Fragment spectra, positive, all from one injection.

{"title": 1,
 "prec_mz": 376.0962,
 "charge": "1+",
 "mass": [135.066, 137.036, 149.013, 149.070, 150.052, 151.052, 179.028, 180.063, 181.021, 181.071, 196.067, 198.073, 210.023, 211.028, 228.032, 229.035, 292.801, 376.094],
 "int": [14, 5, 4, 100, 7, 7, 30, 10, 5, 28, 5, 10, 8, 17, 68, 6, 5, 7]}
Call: C17H17N3O5S, [M+H]+: COc1ccc2[nH]c(S(=O)Cc3ncc(C(=O)O)c(OC)c3C)nc2c1 or an isomer (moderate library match). RT = 155 s.
Peaks: m/z 149.070 C8H9N2O+ | m/z 179.028 C8H7N2OS+ | m/z 198.073 C9H12NO4+ | m/z 228.032 C9H10NO4S+ | m/z 376.094 C17H18N3O5S+ precursor

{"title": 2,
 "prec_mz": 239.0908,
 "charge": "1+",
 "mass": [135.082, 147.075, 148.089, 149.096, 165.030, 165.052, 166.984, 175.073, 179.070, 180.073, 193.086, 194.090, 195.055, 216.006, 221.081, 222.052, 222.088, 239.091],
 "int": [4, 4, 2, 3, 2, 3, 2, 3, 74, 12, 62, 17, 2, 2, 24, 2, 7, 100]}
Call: Ion C12H15O5+, likely [M+H]+ of C12H14O5; structure open. Estimated probability 0.96. RT = 162 s.
Peaks: m/z 179.070 C10H11O3+ (C2H4O2 lost) | m/z 193.086 C11H13O3+ (CH2O2 lost) | m/z 221.081 C12H13O4+ (H2O lost) | m/z 239.091 C12H15O5+ precursor
Structure candidates for C12H14O5 [M+H]+, most likely first: 0.35 3-carboxy-4-methyl-5-propylene-2-furanpropanoic acid, CC=Cc1oc(CCC(=O)O)c(C(=O)O)c1C | 0.14 3,4-dimethyl-5-carboxyethyl-2-furanacrylic acid, Cc1c(C=CC(=O)O)oc(CCC(=O)O)c1C | 0.04 CC1=CC(=O)C(CC(=O)O)(CC(=O)O)C(C)=C1 | 0.03 CC1=CC=C(C)C(CC(=O)O)(CC(=O)O)C1=O | 0.44 something else

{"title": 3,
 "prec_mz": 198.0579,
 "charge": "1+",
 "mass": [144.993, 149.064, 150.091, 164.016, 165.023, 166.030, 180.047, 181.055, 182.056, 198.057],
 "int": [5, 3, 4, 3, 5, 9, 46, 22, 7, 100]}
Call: The ion is C9H12NO2S+. Estimated probability 1.00. RT = 166 s.
Peaks: m/z 150.091 C9H12NO+ (OS lost) | m/z 164.016 C8H6NOS+ (CH6O lost) | m/z 166.030 C8H8NOS+ (CH4O lost) | m/z 180.047 C9H10NOS+ (H2O lost) | m/z 198.057 C9H12NO2S+ precursor

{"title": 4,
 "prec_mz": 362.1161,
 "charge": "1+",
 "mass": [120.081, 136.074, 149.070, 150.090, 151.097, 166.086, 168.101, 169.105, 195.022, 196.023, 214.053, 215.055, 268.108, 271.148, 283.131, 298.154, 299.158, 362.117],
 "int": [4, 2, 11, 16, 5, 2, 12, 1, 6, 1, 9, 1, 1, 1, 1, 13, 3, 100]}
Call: [M+H]+ of C17H19N3O4S. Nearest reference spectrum Omeprazole sulfone, COc1ccc2[nH]c(S(=O)(=O)Cc3ncc(C)c(OC)c3C)nc2c1; the fit is partial, so an isomer is as likely. RT = 181 s.
Peaks: m/z 120.081 C8H10N+ | m/z 136.074 C8H10NO+ | m/z 149.070 C8H9N2O+ | m/z 150.090 C9H12NO+ | m/z 166.086 C9H12NO2+ | m/z 168.101 C9H14NO2+ | m/z 214.053 C9H12NO3S+ | m/z 298.154 C17H20N3O2+ (O2S lost) | m/z 362.117 C17H20N3O4S+ precursor

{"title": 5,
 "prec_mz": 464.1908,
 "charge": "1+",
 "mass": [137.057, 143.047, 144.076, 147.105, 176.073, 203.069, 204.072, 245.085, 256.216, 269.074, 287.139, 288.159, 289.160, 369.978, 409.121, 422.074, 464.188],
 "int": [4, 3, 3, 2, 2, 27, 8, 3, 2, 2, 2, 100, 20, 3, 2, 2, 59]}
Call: Ion C23H30NO9+, likely [M+H]+ of C23H29NO9; structure open. Likely class: Organooxygen compounds. Estimated probability 0.94. RT = 181 s.
Peaks: m/z 203.069 C12H11O3+ | m/z 288.159 C17H22NO3+ | m/z 464.188 C23H30NO9+ precursor
Structure candidates for C23H29NO9 [M+H]+, most likely first: 0.20 COc1cc(C=CC=CC(=O)N2CCCCC2)ccc1OC1OC(C(=O)O)C(O)C(O)C1O (in silico) | 0.80 something else

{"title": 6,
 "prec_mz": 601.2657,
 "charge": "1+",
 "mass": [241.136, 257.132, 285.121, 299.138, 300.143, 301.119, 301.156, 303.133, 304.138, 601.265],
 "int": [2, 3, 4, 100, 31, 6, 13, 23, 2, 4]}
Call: The ion is C33H37N4O7+. Estimated probability 0.95. RT = 216 s.
Peaks: m/z 299.138 C17H19N2O3+ | m/z 303.133 C16H19N2O4+ | m/z 601.265 C33H37N4O7+ precursor

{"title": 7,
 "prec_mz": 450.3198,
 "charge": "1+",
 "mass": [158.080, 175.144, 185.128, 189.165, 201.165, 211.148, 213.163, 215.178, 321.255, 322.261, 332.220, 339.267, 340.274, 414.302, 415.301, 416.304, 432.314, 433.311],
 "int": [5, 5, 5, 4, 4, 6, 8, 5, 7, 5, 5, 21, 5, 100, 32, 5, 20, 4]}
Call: Glycoursodeoxycholic acid, CC(CCC(=O)NCC(=O)O)C1CCC2C3C(O)CC4CC(O)CCC4(C)C3CCC12C or a close isomer (C26H43NO5, [M+H]+). Likely class: Steroids and steroid derivatives. Estimated probability 0.96. RT = 222 s.
Peaks: m/z 158.080 C7H12NO3+ | m/z 189.165 C14H21+ | m/z 201.165 C15H21+ | m/z 211.148 C16H19+ | m/z 213.163 C16H21+ | m/z 215.178 C16H23+ | m/z 321.255 C24H33+ | m/z 332.220 C20H30NO3+ | m/z 339.267 C24H35O+ | m/z 414.302 C26H40NO3+ (2 H2O lost)

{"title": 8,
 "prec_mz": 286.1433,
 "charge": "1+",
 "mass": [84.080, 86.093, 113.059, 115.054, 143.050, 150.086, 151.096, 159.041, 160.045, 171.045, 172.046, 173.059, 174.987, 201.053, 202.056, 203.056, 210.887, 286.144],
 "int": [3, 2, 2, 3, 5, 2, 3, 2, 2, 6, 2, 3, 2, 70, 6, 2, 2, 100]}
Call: Piperine, C17H19NO3, [M+H]+, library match (level 2). SMILES O=C(C=CC=Cc1ccc2c(c1)OCO2)N1CCCCC1. RT = 235 s.
Peaks: m/z 84.080 C5H10N+ tetrahydropyridinium (piperidine type) | m/z 115.054 C9H7+ | m/z 143.050 C10H7O+ | m/z 173.059 C11H9O2+ (piece *C=CC=Cc1ccc2c(c1)OCO2) | m/z 201.053 C12H9O3+ (piece *C(=O)C=CC=Cc1ccc2c(c1)OCO2) | m/z 286.144 C17H20NO3+ precursor

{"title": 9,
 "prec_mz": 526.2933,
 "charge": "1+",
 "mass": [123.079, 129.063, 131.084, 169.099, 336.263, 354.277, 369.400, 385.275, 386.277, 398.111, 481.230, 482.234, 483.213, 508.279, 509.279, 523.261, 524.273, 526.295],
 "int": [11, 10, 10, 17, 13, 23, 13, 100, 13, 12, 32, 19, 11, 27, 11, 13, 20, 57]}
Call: Lipid: LPE 22:6 (C27H44NO7P, [M+H]+). RT = 252 s.
Peaks: m/z 123.079 C8H11O+ | m/z 131.084 C10H11+ | m/z 336.263 C17H39NO3P+ | m/z 385.275 C25H37O3+ | m/z 481.230 C25H38O7P+ (C2H7N lost) | m/z 508.279 C27H43NO6P+ (H2O lost) | m/z 526.295 C27H45NO7P+ precursor

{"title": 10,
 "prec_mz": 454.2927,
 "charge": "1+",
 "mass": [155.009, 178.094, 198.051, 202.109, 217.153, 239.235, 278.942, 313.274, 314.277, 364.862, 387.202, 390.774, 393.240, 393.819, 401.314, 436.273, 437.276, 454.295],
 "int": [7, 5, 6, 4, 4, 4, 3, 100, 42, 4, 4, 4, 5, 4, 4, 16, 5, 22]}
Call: Fragments are those of a lysophosphatidylethanolamine. Mass fits LPE 16:0, C21H44NO7P, as [M+H]+. RT = 259 s.
Peaks: m/z 155.009 C3H8O5P+ | m/z 198.051 C5H13NO5P+ | m/z 313.274 C19H37O3+ | m/z 393.240 C19H38O6P+ (C2H7NO lost) | m/z 454.295 C21H45NO7P+ precursor

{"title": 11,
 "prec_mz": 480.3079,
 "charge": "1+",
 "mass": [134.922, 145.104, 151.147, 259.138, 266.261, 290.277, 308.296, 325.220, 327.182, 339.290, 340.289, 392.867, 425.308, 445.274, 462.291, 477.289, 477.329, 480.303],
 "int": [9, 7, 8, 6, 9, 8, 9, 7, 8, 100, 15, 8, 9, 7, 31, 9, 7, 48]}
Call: LPE 18:1, C23H46NO7P, [M+H]+; lysophosphatidylethanolamine by its class-specific fragments. RT = 266 s.
Peaks: m/z 151.147 C11H19+ | m/z 308.296 C20H38NO+ | m/z 339.290 C21H39O3+ | m/z 445.274 C23H42O6P+ (H2O + NH3 lost) | m/z 480.303 C23H47NO7P+ precursor

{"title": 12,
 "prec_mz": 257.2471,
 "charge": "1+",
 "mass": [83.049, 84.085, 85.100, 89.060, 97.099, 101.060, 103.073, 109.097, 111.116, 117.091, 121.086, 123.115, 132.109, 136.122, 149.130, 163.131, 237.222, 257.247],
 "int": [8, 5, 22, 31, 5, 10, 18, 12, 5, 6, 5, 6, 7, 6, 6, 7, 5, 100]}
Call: Ion C16H33O2+, likely [M+H]+ of C16H32O2; structure open. Likely class: Fatty Acyls. Estimated probability 0.90. RT = 326 s.
Peaks: m/z 83.049 C5H7O+ | m/z 85.100 C6H13+ | m/z 101.060 C5H9O2+ | m/z 103.073 C5H11O2+ | m/z 111.116 C8H15+ | m/z 117.091 C6H13O2+ | m/z 123.115 C9H15+ | m/z 257.247 C16H33O2+ precursor
Structure candidates for C16H32O2 [M+H]+, most likely first: 0.11 Methyl pentadecanoate, CCCCCCCCCCCCCCC(=O)OC | 0.04 Ethyl myristate, CCCCCCCCCCCCCC(=O)OCC | 0.03 Palmitic acid, CCCCCCCCCCCCCCCC(=O)O | 0.82 something else

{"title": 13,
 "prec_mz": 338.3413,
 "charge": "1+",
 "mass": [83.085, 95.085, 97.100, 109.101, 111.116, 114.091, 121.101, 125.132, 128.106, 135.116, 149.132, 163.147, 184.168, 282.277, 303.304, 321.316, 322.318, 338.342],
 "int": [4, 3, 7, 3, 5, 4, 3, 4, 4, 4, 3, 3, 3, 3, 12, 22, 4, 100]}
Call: [M+H]+ of FA 22:1 amide, C22H43NO; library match, given at the level the spectrum supports. Class: fatty acid amide. RT = 355 s.
Peaks: m/z 83.085 C6H11+ | m/z 95.085 C7H11+ | m/z 97.100 C7H13+ | m/z 109.101 C8H13+ | m/z 111.116 C8H15+ | m/z 114.091 C6H12NO+ | m/z 121.101 C9H13+ | m/z 125.132 C9H17+ | m/z 128.106 C7H14NO+ | m/z 135.116 C10H15+ | m/z 149.132 C11H17+ | m/z 163.147 C12H19+ | m/z 184.168 C11H22NO+ | m/z 282.277 C18H36NO+ (C4H8 lost) | m/z 303.304 C22H39+ (H2O + NH3 lost) | m/z 321.316 C22H41O+ (NH3 lost) | m/z 338.342 C22H44NO+ precursor

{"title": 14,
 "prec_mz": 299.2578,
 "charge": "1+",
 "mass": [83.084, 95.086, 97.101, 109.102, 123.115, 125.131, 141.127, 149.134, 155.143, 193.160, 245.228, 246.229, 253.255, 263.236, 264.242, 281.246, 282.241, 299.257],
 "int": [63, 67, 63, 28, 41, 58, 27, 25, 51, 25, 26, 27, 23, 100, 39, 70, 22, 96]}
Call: The ion is C18H35O3+. Estimated probability 1.00. RT = 356 s.
Peaks: m/z 83.084 C6H11+ | m/z 95.086 C7H11+ | m/z 97.101 C7H13+ | m/z 109.102 C8H13+ | m/z 123.115 C9H15+ | m/z 125.131 C9H17+ | m/z 141.127 C9H17O+ | m/z 155.143 C10H19O+ | m/z 263.236 C18H31O+ (2 H2O lost) | m/z 281.246 C18H33O2+ (H2O lost) | m/z 299.257 C18H35O3+ precursor

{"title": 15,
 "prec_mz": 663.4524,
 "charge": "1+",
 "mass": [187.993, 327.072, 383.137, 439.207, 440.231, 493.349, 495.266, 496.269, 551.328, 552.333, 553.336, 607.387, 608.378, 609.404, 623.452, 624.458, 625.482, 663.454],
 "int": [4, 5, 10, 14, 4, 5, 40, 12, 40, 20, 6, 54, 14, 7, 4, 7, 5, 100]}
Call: Level 3: C42H63O4P | [M+H]+ | Tris(2,4-di-tert-butylphenyl)phosphate or isomer | CC(C)(C)c1cc(C(C)(C)C)ccc1OP(=O)(Oc1ccc(C(C)(C)C)cc1C(C)(C)C)Oc1ccc(C(C)(C)C)cc1C(C)(C)C. (Organic phosphoric acids and derivatives). RT = 376 s.
Peaks: m/z 383.137 C22H24O4P+ | m/z 495.266 C30H40O4P+ | m/z 551.328 C34H48O4P+ | m/z 607.387 C38H56O4P+ (C4H8 lost) | m/z 663.454 C42H64O4P+ precursor

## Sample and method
Organism: Homo sapiens
MS platform: maXis
Study: DrugMetabolism
Keywords: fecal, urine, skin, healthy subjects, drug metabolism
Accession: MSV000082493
